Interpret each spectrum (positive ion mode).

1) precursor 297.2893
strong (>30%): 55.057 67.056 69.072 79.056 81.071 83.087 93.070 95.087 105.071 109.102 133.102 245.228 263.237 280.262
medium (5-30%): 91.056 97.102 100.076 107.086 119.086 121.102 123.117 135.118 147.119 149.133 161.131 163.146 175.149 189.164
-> The ion is C18H37N2O+. This ion alone may not settle the call. Elutes at 499 s.
Peak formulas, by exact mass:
  m/z 79.056 C6H7+
  m/z 81.071 C6H9+
  m/z 83.087 C6H11+
  m/z 91.056 C7H7+
  m/z 93.070 C7H9+
  m/z 95.087 C7H11+
  m/z 97.102 C7H13+
  m/z 100.076 C5H10NO+
  m/z 105.071 C8H9+
  m/z 107.086 C8H11+
  m/z 109.102 C8H13+
  m/z 119.086 C9H11+
  m/z 121.102 C9H13+
  m/z 123.117 C9H15+
  m/z 133.102 C10H13+
  m/z 135.118 C10H15+
  m/z 147.119 C11H15+
  m/z 149.133 C11H17+
  m/z 280.262 C18H34NO+

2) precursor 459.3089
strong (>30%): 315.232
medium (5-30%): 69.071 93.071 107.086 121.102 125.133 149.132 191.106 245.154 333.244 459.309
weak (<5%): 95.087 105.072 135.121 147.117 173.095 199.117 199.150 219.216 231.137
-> Likely formula C28H42O5 ([M+H]+, ion C28H43O5+). Class: Prenol lipids. Elutes at 499 s.
Possible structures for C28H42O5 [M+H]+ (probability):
  Chaxine B, CC(C)C(C)C=CC(C)C1CCC2C(=CC(=O)OC3(C)CCC(O)CC3=O)C(=O)CCC21C, p=41%
  CC(C)C(C)C=CC(C)C1CCC2C(=CC(=O)OC3CCC(C)(O)C(=O)C3)C(=O)CCC21C, p=16%
  not listed, p=43%
Peak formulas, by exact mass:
  m/z 69.071 C5H9+
  m/z 93.071 C7H9+
  m/z 107.086 C8H11+
  m/z 121.102 C9H13+
  m/z 125.133 C9H17+
  m/z 147.117 C11H15+
  m/z 149.132 C11H17+
  m/z 173.095 C12H13O+
  m/z 191.106 C12H15O2+
  m/z 199.150 C15H19+
  m/z 245.154 C16H21O2+
  m/z 315.232 C21H31O2+
  m/z 333.244 C21H33O3+
  m/z 459.309 C28H43O5+ (precursor)

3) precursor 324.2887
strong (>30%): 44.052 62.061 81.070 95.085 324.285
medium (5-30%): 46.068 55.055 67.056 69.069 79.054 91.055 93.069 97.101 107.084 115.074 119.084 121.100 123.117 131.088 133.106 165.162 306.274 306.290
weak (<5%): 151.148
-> [M+H]+ of NAE 18:2, C20H37NO2 (rule-based lipid annotation). Elutes at 493 s.
Peak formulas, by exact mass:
  m/z 55.055 C4H7+
  m/z 62.061 C2H8NO+
  m/z 67.056 C5H7+
  m/z 69.069 C5H9+
  m/z 79.054 C6H7+
  m/z 81.070 C6H9+
  m/z 91.055 C7H7+
  m/z 93.069 C7H9+
  m/z 95.085 C7H11+
  m/z 97.101 C7H13+
  m/z 107.084 C8H11+
  m/z 119.084 C9H11+
  m/z 121.100 C9H13+
  m/z 123.117 C9H15+

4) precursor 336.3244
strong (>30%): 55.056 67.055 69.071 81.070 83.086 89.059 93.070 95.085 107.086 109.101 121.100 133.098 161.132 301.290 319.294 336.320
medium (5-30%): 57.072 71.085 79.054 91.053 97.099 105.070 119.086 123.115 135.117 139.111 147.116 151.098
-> The ion is C22H42NO+. Elutes at 491 s.
Peak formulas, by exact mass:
  m/z 67.055 C5H7+
  m/z 69.071 C5H9+
  m/z 71.085 C5H11+
  m/z 79.054 C6H7+
  m/z 81.070 C6H9+
  m/z 83.086 C6H11+
  m/z 91.053 C7H7+
  m/z 93.070 C7H9+
  m/z 95.085 C7H11+
  m/z 105.070 C8H9+
  m/z 107.086 C8H11+
  m/z 109.101 C8H13+
  m/z 119.086 C9H11+
  m/z 135.117 C10H15+
  m/z 139.111 C9H15O+
  m/z 147.116 C11H15+
  m/z 161.132 C12H17+
  m/z 301.290 C22H37+

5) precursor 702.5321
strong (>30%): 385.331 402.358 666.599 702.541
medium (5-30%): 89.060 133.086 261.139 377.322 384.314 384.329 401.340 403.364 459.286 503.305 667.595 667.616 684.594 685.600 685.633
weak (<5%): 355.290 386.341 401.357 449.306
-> No confident match or formula. Elutes at 485 s.

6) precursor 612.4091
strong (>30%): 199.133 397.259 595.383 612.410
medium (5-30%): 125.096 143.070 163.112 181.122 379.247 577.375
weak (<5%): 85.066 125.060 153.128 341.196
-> Likely formula C33H54O9 ([M+NH4]+, ion C33H58NO9+). Class: Macrolides and analogues. Elutes at 493 s.
Possible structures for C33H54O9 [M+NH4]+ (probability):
  CCC1CC2CCC(O2)C(C)C(=O)OC(CC)CC2CCC(O2)C(C)C(=O)OC(CC)CC2CCC(O2)C(C)C(=O)O1 (in silico), p=15%
  not listed, p=85%
Peak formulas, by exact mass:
  m/z 85.066 C5H9O+
  m/z 125.060 C7H9O2+
  m/z 125.096 C8H13O+
  m/z 143.070 C7H11O3+
  m/z 163.112 C11H15O+
  m/z 181.122 C11H17O2+
  m/z 199.133 C11H19O3+
  m/z 341.196 C18H29O6+
  m/z 379.247 C22H35O5+
  m/z 397.259 C22H37O6+
  m/z 577.375 C33H53O8+
  m/z 595.383 C33H55O9+
  m/z 612.410 C33H58NO9+ (precursor)

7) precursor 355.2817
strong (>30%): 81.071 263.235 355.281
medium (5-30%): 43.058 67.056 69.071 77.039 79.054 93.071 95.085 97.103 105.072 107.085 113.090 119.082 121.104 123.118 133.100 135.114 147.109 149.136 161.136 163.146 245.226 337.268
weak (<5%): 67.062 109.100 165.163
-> C21H38O4, [M+H]+: MG 18:2 or an isomer (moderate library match). (monoacylglycerol). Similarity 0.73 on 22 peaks. Elutes at 505 s.
Peak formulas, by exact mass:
  m/z 79.054 C6H7+
  m/z 81.071 C6H9+
  m/z 93.071 C7H9+
  m/z 95.085 C7H11+
  m/z 97.103 C7H13+
  m/z 105.072 C8H9+
  m/z 107.085 C8H11+
  m/z 109.100 C8H13+
  m/z 123.118 C9H15+
  m/z 133.100 C10H13+
  m/z 165.163 C12H21+
  m/z 245.226 C18H29+
  m/z 263.235 C18H31O+

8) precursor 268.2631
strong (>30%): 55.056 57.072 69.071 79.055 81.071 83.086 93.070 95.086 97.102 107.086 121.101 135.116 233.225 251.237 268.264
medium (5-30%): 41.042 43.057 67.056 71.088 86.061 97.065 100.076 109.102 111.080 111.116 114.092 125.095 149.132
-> The ion is C17H34NO+. Class: Fatty Acyls. Elutes at 508 s.
Peak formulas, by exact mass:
  m/z 69.071 C5H9+
  m/z 79.055 C6H7+
  m/z 81.071 C6H9+
  m/z 83.086 C6H11+
  m/z 86.061 C4H8NO+
  m/z 93.070 C7H9+
  m/z 95.086 C7H11+
  m/z 97.065 C6H9O+
  m/z 97.102 C7H13+
  m/z 100.076 C5H10NO+
  m/z 107.086 C8H11+
  m/z 109.102 C8H13+
  m/z 111.080 C7H11O+
  m/z 111.116 C8H15+
  m/z 114.092 C6H12NO+
  m/z 121.101 C9H13+
  m/z 135.116 C10H15+
  m/z 233.225 C17H29+
  m/z 251.237 C17H31O+
  m/z 268.264 C17H34NO+ (precursor)

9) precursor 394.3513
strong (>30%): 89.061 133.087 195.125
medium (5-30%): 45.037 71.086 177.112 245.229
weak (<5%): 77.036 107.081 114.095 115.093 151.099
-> Likely formula C21H44O5 ([M+NH4]+, ion C21H48NO5+). Class: Organooxygen compounds. Elutes at 504 s.
Possible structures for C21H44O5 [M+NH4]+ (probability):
  2-[2-[2-(2-tridecoxyethoxy)ethoxy]ethoxy]ethanol, CCCCCCCCCCCCCOCCOCCOCCOCCO, p=13%
  2-[2-[2-(2-tridecan-7-yloxyethoxy)ethoxy]ethoxy]ethanol, CCCCCCC(CCCCCC)OCCOCCOCCOCCO, p=6%
  CCCCCCCCCCCC(C)OCCOCCOCCOCCO (in silico), p=4%
  not listed, p=77%
Peak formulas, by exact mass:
  m/z 71.086 C5H11+
  m/z 195.125 C8H19O5+

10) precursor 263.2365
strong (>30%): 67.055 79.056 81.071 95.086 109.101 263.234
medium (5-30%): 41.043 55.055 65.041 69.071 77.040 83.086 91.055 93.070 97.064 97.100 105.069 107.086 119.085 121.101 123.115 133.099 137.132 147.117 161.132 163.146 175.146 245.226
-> The ion is C18H31O+. Class: Fatty Acyls. Elutes at 501 s.
Peak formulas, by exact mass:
  m/z 55.055 C4H7+
  m/z 67.055 C5H7+
  m/z 69.071 C5H9+
  m/z 77.040 C6H5+
  m/z 79.056 C6H7+
  m/z 81.071 C6H9+
  m/z 83.086 C6H11+
  m/z 91.055 C7H7+
  m/z 93.070 C7H9+
  m/z 95.086 C7H11+
  m/z 97.064 C6H9O+
  m/z 97.100 C7H13+
  m/z 105.069 C8H9+
  m/z 107.086 C8H11+
  m/z 109.101 C8H13+
  m/z 119.085 C9H11+
  m/z 121.101 C9H13+
  m/z 137.132 C10H17+
  m/z 147.117 C11H15+
  m/z 161.132 C12H17+
  m/z 245.226 C18H29+

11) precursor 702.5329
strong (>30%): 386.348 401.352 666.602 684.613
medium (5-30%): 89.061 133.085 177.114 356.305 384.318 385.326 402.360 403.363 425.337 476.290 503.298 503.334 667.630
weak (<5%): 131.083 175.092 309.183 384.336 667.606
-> Unknown. Elutes at 484 s.

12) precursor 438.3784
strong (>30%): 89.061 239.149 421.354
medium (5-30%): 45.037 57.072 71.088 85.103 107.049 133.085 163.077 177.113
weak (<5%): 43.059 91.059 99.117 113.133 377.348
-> Likely formula C23H48O6 ([M+NH4]+, ion C23H52NO6+). Class: Organooxygen compounds. Elutes at 477 s.
Possible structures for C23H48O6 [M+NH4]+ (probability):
  2-[2-[2-[2-(2-tridecoxyethoxy)ethoxy]ethoxy]ethoxy]ethanol, CCCCCCCCCCCCCOCCOCCOCCOCCOCCO, p=13%
  CC(C)CCCCCCCCCCOCCOCCOCCOCCOCCO, p=9%
  CCCCCCCCCCC(C)COCCOCCOCCOCCOCCO (in silico), p=3%
  not listed, p=75%
Peak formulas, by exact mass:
  m/z 57.072 C4H9+
  m/z 85.103 C6H13+
  m/z 99.117 C7H15+
  m/z 107.049 C7H7O+
  m/z 113.133 C8H17+
  m/z 239.149 C10H23O6+
  m/z 421.354 C23H49O6+

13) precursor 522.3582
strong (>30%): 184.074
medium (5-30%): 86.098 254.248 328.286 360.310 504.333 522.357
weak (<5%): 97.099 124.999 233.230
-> The ion is C26H53NO7P+. Class: Glycerophospholipids. Elutes at 486 s.
Peak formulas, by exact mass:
  m/z 86.098 C5H12N+
  m/z 254.248 C16H32NO+
  m/z 328.286 C19H38NO3+
  m/z 360.310 C20H42NO4+
  m/z 522.357 C26H53NO7P+ (precursor)

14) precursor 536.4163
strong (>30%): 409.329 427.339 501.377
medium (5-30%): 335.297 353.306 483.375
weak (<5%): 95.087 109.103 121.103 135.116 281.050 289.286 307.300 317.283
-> Likely formula C28H54O8 ([M+NH4]+, ion C28H58NO8+). Elutes at 486 s.
Possible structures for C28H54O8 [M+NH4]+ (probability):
  O=C(CCCCCCCCCCCCCCCCCCCCC(=O)OCC(O)CO)OCC(O)CO (in silico), p=15%
  O=C(CCCCCCCCCCCCCCCCCCCCC(=O)OC(CO)CO)OC(CO)CO (in silico), p=5%
  CC(C)CCCCCCCCCCCCCCCC(CC(=O)OCC(O)CO)C(=O)OCC(O)CO, p=5%
  not listed, p=75%
Peak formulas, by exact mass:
  m/z 409.329 C25H45O4+
  m/z 427.339 C25H47O5+
  m/z 501.377 C28H53O7+

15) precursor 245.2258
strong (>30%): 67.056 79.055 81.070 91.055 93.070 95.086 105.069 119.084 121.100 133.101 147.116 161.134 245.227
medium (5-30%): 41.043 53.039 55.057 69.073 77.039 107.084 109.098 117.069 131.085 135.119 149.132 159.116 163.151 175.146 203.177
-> The ion is C18H29+. Elutes at 499 s.
Peak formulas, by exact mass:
  m/z 53.039 C4H5+
  m/z 67.056 C5H7+
  m/z 77.039 C6H5+
  m/z 79.055 C6H7+
  m/z 81.070 C6H9+
  m/z 91.055 C7H7+
  m/z 93.070 C7H9+
  m/z 95.086 C7H11+
  m/z 105.069 C8H9+
  m/z 107.084 C8H11+
  m/z 117.069 C9H9+
  m/z 121.100 C9H13+
  m/z 131.085 C10H11+
  m/z 133.101 C10H13+
  m/z 147.116 C11H15+
  m/z 149.132 C11H17+
  m/z 159.116 C12H15+
  m/z 161.134 C12H17+
  m/z 245.227 C18H29+ (precursor)

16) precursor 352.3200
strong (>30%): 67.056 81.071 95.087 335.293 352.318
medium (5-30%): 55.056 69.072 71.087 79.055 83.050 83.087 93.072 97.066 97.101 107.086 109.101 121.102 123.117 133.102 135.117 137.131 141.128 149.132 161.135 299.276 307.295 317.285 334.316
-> The ion is C22H42NO2+. Elutes at 493 s.
Peak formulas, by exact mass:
  m/z 55.056 C4H7+
  m/z 69.072 C5H9+
  m/z 71.087 C5H11+
  m/z 79.055 C6H7+
  m/z 81.071 C6H9+
  m/z 83.050 C5H7O+
  m/z 83.087 C6H11+
  m/z 95.087 C7H11+
  m/z 97.066 C6H9O+
  m/z 97.101 C7H13+
  m/z 107.086 C8H11+
  m/z 109.101 C8H13+
  m/z 121.102 C9H13+
  m/z 123.117 C9H15+
  m/z 133.102 C10H13+
  m/z 135.117 C10H15+
  m/z 137.131 C10H17+
  m/z 141.128 C9H17O+
  m/z 149.132 C11H17+
  m/z 299.276 C22H35+
  m/z 317.285 C22H37O+
  m/z 335.293 C22H39O2+
  m/z 352.318 C22H42NO2+ (precursor)

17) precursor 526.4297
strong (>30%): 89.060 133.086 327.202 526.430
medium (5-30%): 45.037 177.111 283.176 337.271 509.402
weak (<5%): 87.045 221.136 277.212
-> The ion is C27H60NO8+. Elutes at 493 s.
Peak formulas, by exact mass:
  m/z 87.045 C4H7O2+
  m/z 283.176 C12H27O7+
  m/z 327.202 C14H31O8+
  m/z 509.402 C27H57O8+
  m/z 526.430 C27H60NO8+ (precursor)

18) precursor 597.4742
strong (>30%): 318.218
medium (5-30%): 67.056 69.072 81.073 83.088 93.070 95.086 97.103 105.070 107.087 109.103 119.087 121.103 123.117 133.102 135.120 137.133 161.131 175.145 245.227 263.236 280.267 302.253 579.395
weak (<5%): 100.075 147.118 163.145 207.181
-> The ion is C36H66KN2O2+. This ion alone may not settle the call. Elutes at 498 s.
Peak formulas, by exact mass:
  m/z 93.070 C7H9+
  m/z 95.086 C7H11+
  m/z 97.103 C7H13+
  m/z 100.075 C5H10NO+
  m/z 105.070 C8H9+
  m/z 107.087 C8H11+
  m/z 109.103 C8H13+
  m/z 119.087 C9H11+
  m/z 121.103 C9H13+
  m/z 123.117 C9H15+
  m/z 133.102 C10H13+
  m/z 137.133 C10H17+
  m/z 147.118 C11H15+
  m/z 161.131 C12H17+
  m/z 163.145 C7H19N2O2+
  m/z 175.145 C8H19N2O2+
  m/z 245.227 C18H29+
  m/z 263.236 C18H31O+
  m/z 280.267 C18H34NO+
  m/z 318.218 C18H33KNO+

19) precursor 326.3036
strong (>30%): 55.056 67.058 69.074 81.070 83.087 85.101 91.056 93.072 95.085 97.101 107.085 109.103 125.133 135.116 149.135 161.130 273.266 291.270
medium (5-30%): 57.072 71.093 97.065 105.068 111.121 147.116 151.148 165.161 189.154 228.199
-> The ion is C20H40NO2+. Elutes at 480 s.
Peak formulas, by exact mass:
  m/z 81.070 C6H9+
  m/z 83.087 C6H11+
  m/z 85.101 C6H13+
  m/z 95.085 C7H11+
  m/z 97.065 C6H9O+
  m/z 97.101 C7H13+
  m/z 107.085 C8H11+
  m/z 125.133 C9H17+
  m/z 135.116 C10H15+
  m/z 147.116 C11H15+
  m/z 151.148 C11H19+
  m/z 228.199 C13H26NO2+
  m/z 291.270 C20H35O+

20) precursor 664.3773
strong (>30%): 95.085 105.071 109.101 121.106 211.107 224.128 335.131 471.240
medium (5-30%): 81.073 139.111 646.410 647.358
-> C39H47FN7O2+ fits the precursor and fragments; [M+H]+ of C39H46FN7O2. Structure not assigned. Elutes at 483 s.
Peak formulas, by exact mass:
  m/z 95.085 C7H11+
  m/z 109.101 C8H13+
  m/z 647.358 C39H44FN6O2+

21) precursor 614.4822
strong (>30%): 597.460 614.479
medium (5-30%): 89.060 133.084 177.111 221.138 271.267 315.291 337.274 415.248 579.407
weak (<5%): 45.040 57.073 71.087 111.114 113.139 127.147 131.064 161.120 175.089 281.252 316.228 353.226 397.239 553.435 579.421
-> Likely formula C31H64O10 ([M+NH4]+, ion C31H68NO10+). Class: Organooxygen compounds. Elutes at 473 s.
Possible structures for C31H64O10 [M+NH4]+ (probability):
  CCCCCCCCCCCCCOCCOCCOCCOCCOCCOCCOCCOCCOCCO, p=27%
  CC(C)CCCCCCCCCCOCCOCCOCCOCCOCCOCCOCCOCCOCCO, p=8%
  not listed, p=65%
Peak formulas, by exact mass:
  m/z 71.087 C5H11+
  m/z 89.060 C4H9O2+
  m/z 127.147 C9H19+
  m/z 177.111 C8H17O4+
  m/z 221.138 C10H21O5+
  m/z 315.291 C19H39O3+
  m/z 316.228 C20H30NO2+
  m/z 337.274 C21H37O3+
  m/z 553.435 C29H61O9+
  m/z 597.460 C31H65O10+
  m/z 614.479 C31H68NO10+ (precursor)

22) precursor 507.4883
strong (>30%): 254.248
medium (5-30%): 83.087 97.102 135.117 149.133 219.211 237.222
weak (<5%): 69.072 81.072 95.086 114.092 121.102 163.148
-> The ion is C32H63N2O2+. Elutes at 486 s.
Peak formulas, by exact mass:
  m/z 83.087 C6H11+
  m/z 95.086 C7H11+
  m/z 97.102 C7H13+
  m/z 121.102 C9H13+
  m/z 135.117 C10H15+
  m/z 149.133 C11H17+
  m/z 163.148 C12H19+
  m/z 219.211 C16H27+
  m/z 237.222 C16H29O+
  m/z 254.248 C16H32NO+

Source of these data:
Source given for the study: unidentified soil organisms
Mass spectrometer: TripleTOF 5600
Method: positive mode, TripleTOF 5600
Material: soil
Project: Nitrogen deposition soil samples
Accession: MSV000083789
